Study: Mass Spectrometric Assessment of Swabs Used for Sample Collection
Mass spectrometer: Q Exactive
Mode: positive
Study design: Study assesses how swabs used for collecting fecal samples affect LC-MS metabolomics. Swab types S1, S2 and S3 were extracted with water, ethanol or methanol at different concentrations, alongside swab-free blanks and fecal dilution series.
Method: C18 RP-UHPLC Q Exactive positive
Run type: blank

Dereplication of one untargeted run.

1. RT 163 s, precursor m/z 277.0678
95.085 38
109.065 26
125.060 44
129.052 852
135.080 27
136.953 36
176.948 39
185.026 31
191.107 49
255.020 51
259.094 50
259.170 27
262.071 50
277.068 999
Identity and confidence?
Likely formula C12H14O6 ([M+Na]+, ion C12H14NaO6+). Estimated probability 0.96.
Peaks: 95.085 C7H11+; 125.060 C7H9O2+; 129.052 C4H10NaO3+; 277.068 C12H14NaO6+ (precursor)

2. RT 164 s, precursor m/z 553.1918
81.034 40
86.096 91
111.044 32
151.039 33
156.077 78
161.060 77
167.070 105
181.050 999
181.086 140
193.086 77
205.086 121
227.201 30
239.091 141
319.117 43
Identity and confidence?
The ion is C26H33O13+. Estimated probability 0.99.
Peaks: 81.034 C5H5O+; 161.060 C10H9O2+; 167.070 C9H11O3+; 181.050 C9H9O4+; 181.086 C10H13O3+; 193.086 C11H13O3+; 205.086 C12H13O3+; 239.091 C12H15O5+; 319.117 C17H19O6+

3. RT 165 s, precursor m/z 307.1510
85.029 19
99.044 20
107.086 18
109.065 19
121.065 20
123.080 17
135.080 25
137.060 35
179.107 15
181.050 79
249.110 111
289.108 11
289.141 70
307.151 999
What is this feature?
Likely formula C15H24O5 ([M+Na]+, ion C15H24NaO5+). Estimated probability 0.97.
Peaks: 85.029 C4H5O2+; 99.044 C5H7O2+; 107.086 C8H11+; 109.065 C7H9O+; 121.065 C8H9O+; 123.080 C8H11O+; 135.080 C9H11O+; 137.060 C8H9O2+; 179.107 C11H15O2+; 181.050 C9H9O4+; 249.110 C12H18NaO4+ (loss of C3H6O); 289.141 C15H22NaO4+ (loss of H2O); 307.151 C15H24NaO5+ (precursor)

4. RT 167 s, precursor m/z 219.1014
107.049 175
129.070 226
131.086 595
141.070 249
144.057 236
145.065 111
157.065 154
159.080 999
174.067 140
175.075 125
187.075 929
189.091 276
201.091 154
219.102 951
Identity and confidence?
The ion is C13H15O3+. Estimated probability 1.00.
Peaks: 107.049 C7H7O+; 129.070 C10H9+ (loss of C3H6O3); 131.086 C10H11+ (loss of C3H4O3); 141.070 C11H9+ (loss of C2H6O3); 144.057 C10H8O+•; 145.065 C10H9O+ (loss of C3H6O2); 157.065 C11H9O+ (loss of C2H6O2); 159.080 C11H11O+ (loss of C2H4O2); 174.067 C11H10O2+•; 175.075 C11H11O2+ (loss of C2H4O); 187.075 C12H11O2+ (loss of CH4O); 189.091 C12H13O2+ (loss of CH2O); 201.091 C13H13O2+ (loss of H2O); 219.102 C13H15O3+ (precursor)

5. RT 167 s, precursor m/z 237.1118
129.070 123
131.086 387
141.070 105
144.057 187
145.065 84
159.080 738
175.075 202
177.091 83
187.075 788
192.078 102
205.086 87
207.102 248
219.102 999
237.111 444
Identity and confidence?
The ion is C13H17O4+. Estimated probability 0.99.
Peaks: 129.070 C10H9+; 131.086 C10H11+; 141.070 C11H9+ (loss of C2H8O4); 144.057 C10H8O+•; 145.065 C10H9O+ (loss of C3H8O3); 159.080 C11H11O+ (loss of C2H6O3); 175.075 C11H11O2+ (loss of C2H6O2); 177.091 C11H13O2+ (loss of C2H4O2); 187.075 C12H11O2+ (loss of CH6O2); 192.078 C11H12O3+•; 205.086 C12H13O3+ (loss of CH4O); 207.102 C12H15O3+ (loss of CH2O); 219.102 C13H15O3+ (loss of H2O); 237.111 C13H17O4+ (precursor)

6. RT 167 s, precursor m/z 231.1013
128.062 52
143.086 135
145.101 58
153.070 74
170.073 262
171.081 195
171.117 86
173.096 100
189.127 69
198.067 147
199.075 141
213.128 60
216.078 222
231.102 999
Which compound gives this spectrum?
The ion is C14H15O3+. Estimated probability 1.00.
Peaks: 128.062 C10H8+•; 143.086 C11H11+ (loss of C3H4O3); 145.101 C11H13+ (loss of C3H2O3); 153.070 C12H9+ (loss of C2H6O3); 170.073 C12H10O+•; 171.081 C12H11O+ (loss of C2H4O2); 173.096 C12H13O+ (loss of C2H2O2); 198.067 C13H10O2+•; 199.075 C13H11O2+ (loss of CH4O); 216.078 C13H12O3+•; 231.102 C14H15O3+ (precursor)

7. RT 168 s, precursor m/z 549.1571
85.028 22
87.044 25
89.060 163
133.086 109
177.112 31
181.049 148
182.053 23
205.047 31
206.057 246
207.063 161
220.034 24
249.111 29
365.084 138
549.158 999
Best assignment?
Likely formula C24H30O13 ([M+Na]+, ion C24H30NaO13+). Estimated probability 0.95.
Peaks: 85.028 C4H5O2+; 87.044 C4H7O2+; 89.060 C4H9O2+; 133.086 C6H13O3+; 177.112 C8H17O4+; 181.049 C9H9O4+; 205.047 C9H10NaO4+; 206.057 C11H10O4+•; 207.063 C9H12NaO4+; 249.111 C14H17O4+; 365.084 C15H18NaO9+; 549.158 C24H30NaO13+ (precursor)
Candidates for C24H30O13 [M+Na]+, with the chance of each: COc1cc(C(=O)OCC2OC(Oc3c(OC)cc(CO)cc3OC)C(O)C(O)C2O)cc(OC)c1O (in silico) 0.20; something else 0.80

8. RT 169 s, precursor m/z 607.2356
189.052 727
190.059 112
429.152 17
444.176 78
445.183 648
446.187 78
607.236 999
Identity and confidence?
Likely formula C28H40O13 ([M+Na]+, ion C28H40NaO13+). Estimated probability 0.97.
Peaks: 189.052 C9H10NaO3+; 190.059 C9H11NaO3+•; 444.176 C22H29NaO8+•; 445.183 C22H30NaO8+; 607.236 C28H40NaO13+ (precursor)
Candidates for C28H40O13 [M+Na]+, with the chance of each: COc1cc(CC(CO)C(CO)Cc2cc(OC)c(OC3OC(CO)C(O)C(O)C3O)c(OC)c2)cc(OC)c1O 0.45; COCC(Cc1cc(OC)c(O)c(OC)c1)C(COC1OC(CO)C(O)C(O)C1O)Cc1cc(O)c(O)c(OC)c1 0.04; COc1cc(CC(CO)C(COC2OC(CO)C(O)C(O)C2O)Cc2cc(OC)c(O)c(OC)c2)cc(OC)c1O 0.03; something else 0.48

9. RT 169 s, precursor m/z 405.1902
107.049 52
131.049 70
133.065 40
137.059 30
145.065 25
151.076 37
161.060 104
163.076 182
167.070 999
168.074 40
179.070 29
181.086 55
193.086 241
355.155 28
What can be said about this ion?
The ion is C22H29O7+. Estimated probability 1.00.
Peaks: 107.049 C7H7O+; 131.049 C9H7O+; 161.060 C10H9O2+; 163.076 C10H11O2+; 167.070 C9H11O3+; 181.086 C10H13O3+; 193.086 C11H13O3+

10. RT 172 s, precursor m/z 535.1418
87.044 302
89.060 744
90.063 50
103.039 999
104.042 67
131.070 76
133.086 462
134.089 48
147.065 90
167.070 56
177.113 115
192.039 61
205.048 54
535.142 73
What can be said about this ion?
Likely formula C23H28O13 ([M+Na]+, ion C23H28NaO13+). Estimated probability 0.97.
Peaks: 87.044 C4H7O2+; 89.060 C4H9O2+; 103.039 C4H7O3+; 131.070 C6H11O3+; 133.086 C6H13O3+; 147.065 C6H11O4+; 167.070 C9H11O3+; 177.113 C8H17O4+; 205.048 C9H10NaO4+; 535.142 C23H28NaO13+ (precursor)
Candidates for C23H28O13 [M+Na]+, with the chance of each: COc1cc(OC2OC(COC(=O)c3cc(OC)c(O)c(OC)c3)C(O)C(O)C2O)cc(OC)c1O (in silico) 0.15; COc1cc(C(=O)OCC2OC(Oc3c(OC)cc(O)cc3OC)C(O)C(O)C2O)cc(OC)c1O 0.03; COc1cc(C(=O)OCC2OC(Oc3cc(O)c(OC)c(OC)c3)C(O)C(O)C2O)cc(OC)c1O 0.03; something else 0.79

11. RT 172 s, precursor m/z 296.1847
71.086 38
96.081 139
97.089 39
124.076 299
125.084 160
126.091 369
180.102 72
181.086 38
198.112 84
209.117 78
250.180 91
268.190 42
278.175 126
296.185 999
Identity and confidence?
The ion is C16H26NO4+. Estimated probability 0.99.
Peaks: 71.086 C5H11+; 96.081 C6H10N+; 124.076 C7H10NO+; 126.091 C7H12NO+; 180.102 C10H14NO2+; 181.086 C10H13O3+; 198.112 C10H16NO3+ (loss of C6H10O); 209.117 C12H17O3+ (loss of C4H9NO); 250.180 C15H24NO2+ (loss of CH2O2); 268.190 C15H26NO3+ (loss of CO); 278.175 C16H24NO3+ (loss of H2O); 296.185 C16H26NO4+ (precursor)

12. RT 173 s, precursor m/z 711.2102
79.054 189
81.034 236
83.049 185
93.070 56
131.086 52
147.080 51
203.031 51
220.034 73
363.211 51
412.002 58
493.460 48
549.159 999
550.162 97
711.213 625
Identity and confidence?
Likely formula C30H40O18 ([M+Na]+, ion C30H40NaO18+). Likely class: Tannins. Estimated probability 0.96.
Peaks: 79.054 C6H7+; 81.034 C5H5O+; 83.049 C5H7O+; 93.070 C7H9+; 131.086 C10H11+; 147.080 C10H11O+; 203.031 C9H8NaO4+; 549.159 C24H30NaO13+; 711.213 C30H40NaO18+ (precursor)
Candidates for C30H40O18 [M+Na]+, with the chance of each: COc1cc(C(=O)OCC2OC(Oc3c(OC)cc(CO)cc3OC)C(O)C(O)C2O)cc(OC)c1OC1OC(CO)C(O)C(O)C1O (in silico) 0.08; COc1cc(OC2OC(COC(=O)c3cc(OC)c(OC4OC(CO)C(O)C(O)C4O)c(OC)c3)C(O)C(O)C2O)cc(OC)c1OC (in silico) 0.04; something else 0.88

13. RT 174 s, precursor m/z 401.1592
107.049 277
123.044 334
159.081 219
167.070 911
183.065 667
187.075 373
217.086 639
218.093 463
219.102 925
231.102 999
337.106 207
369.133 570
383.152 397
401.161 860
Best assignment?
The ion is C22H25O7+. Estimated probability 1.00.
Peaks: 107.049 C7H7O+; 123.044 C7H7O2+; 159.081 C11H11O+; 167.070 C9H11O3+; 183.065 C9H11O4+; 187.075 C12H11O2+; 217.086 C13H13O3+; 218.093 C13H14O3+•; 219.102 C13H15O3+; 231.102 C14H15O3+; 337.106 C20H17O5+ (loss of C2H8O2); 369.133 C21H21O6+ (loss of CH4O); 401.161 C22H25O7+ (precursor)

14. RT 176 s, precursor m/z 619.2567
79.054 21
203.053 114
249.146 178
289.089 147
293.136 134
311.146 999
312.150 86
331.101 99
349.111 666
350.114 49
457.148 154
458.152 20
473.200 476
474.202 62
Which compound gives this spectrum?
Likely formula C26H44O15 ([M+Na]+, ion C26H44NaO15+). Estimated probability 0.96.
Peaks: 203.053 C6H12NaO6+; 249.146 C13H22NaO3+; 289.089 C10H18NaO8+; 293.136 C14H22NaO5+; 311.146 C14H24NaO6+; 349.111 C12H22NaO10+; 473.200 C20H34NaO11+

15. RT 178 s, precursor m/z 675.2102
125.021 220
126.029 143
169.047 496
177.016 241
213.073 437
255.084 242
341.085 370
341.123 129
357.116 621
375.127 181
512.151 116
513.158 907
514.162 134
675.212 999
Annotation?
Likely formula C27H40O18 ([M+Na]+, ion C27H40NaO18+). Estimated probability 0.99.
Peaks: 125.021 C4H6NaO3+; 169.047 C6H10NaO4+; 177.016 C7H6NaO4+; 213.073 C8H14NaO5+; 255.084 C10H16NaO6+; 341.085 C13H18NaO9+; 341.123 C16H21O8+; 357.116 C14H22NaO9+; 375.127 C14H24NaO10+; 512.151 C21H29NaO13+•; 513.158 C21H30NaO13+; 675.212 C27H40NaO18+ (precursor)

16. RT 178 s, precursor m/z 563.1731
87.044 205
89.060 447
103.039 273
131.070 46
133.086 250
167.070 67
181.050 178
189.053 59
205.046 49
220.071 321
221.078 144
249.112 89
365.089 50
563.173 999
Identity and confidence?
Likely formula C25H32O13 ([M+Na]+, ion C25H32NaO13+). Likely class: Tannins. Estimated probability 0.94.
Peaks: 87.044 C4H7O2+; 89.060 C4H9O2+; 103.039 C4H7O3+; 131.070 C6H11O3+; 133.086 C6H13O3+; 167.070 C9H11O3+; 181.050 C9H9O4+; 189.053 C9H10NaO3+; 205.046 C9H10NaO4+; 220.071 C10H13NaO4+•; 221.078 C10H14NaO4+; 249.112 C14H17O4+; 563.173 C25H32NaO13+ (precursor)

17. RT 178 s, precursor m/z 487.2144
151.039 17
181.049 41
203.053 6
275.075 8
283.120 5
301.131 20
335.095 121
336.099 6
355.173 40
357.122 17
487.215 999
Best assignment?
Likely formula C21H36O11 ([M+Na]+, ion C21H36NaO11+). Estimated probability 0.97.
Peaks: 151.039 C8H7O3+; 181.049 C9H9O4+; 203.053 C6H12NaO6+; 275.075 C9H16NaO8+; 335.095 C11H20NaO10+; 355.173 C16H28NaO7+; 487.215 C21H36NaO11+ (precursor)

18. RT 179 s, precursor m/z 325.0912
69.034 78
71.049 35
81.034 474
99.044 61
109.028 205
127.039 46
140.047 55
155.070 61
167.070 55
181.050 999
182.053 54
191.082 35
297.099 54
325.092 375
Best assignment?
The ion is C15H17O8+. Estimated probability 0.98.
Peaks: 69.034 C4H5O+; 81.034 C5H5O+; 99.044 C5H7O2+; 109.028 C6H5O2+; 127.039 C6H7O3+; 155.070 C8H11O3+; 167.070 C9H11O3+; 181.050 C9H9O4+; 325.092 C15H17O8+ (precursor)
Candidates for C15H20O10 [M+H-2H2O]+, with the chance of each: COc1cc(C(=O)OCC2OC(O)C(O)C(O)C2O)cc(OC)c1O 0.28; something else 0.72

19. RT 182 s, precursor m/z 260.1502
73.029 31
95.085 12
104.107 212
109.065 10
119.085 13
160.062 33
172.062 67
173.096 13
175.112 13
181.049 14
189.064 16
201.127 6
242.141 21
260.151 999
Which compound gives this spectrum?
Tentative composition C13H18N5O+. Estimated probability 0.51.
Peaks: 95.085 C7H11+; 104.107 C5H14NO+; 109.065 C7H9O+; 119.085 C9H11+; 160.062 C7H6N5+; 172.062 C8H6N5+ (loss of C5H12O); 242.141 C13H16N5+ (loss of H2O); 260.151 C13H18N5O+ (precursor)

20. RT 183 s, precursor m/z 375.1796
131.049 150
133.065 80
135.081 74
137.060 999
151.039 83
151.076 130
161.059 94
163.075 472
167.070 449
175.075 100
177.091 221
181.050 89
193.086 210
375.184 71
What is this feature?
The ion is C21H27O6+. Estimated probability 1.00.
Peaks: 131.049 C9H7O+; 133.065 C9H9O+; 135.081 C9H11O+; 137.060 C8H9O2+; 151.039 C8H7O3+; 151.076 C9H11O2+; 161.059 C10H9O2+; 163.075 C10H11O2+; 167.070 C9H11O3+; 175.075 C11H11O2+; 177.091 C11H13O2+; 181.050 C9H9O4+; 193.086 C11H13O3+; 375.184 C21H27O6+ (precursor)
Candidates, with the chance of each: COc1cc(CC(CO)C(CO)Cc2cc(OC)c(O)c(OC)c2)ccc1O as [M+H-H2O]+ 0.18; COc1cc(CC2COCC2Cc2cc(OC)c(O)c(OC)c2)ccc1O as [M+H]+ (in silico) 0.04; something else 0.78
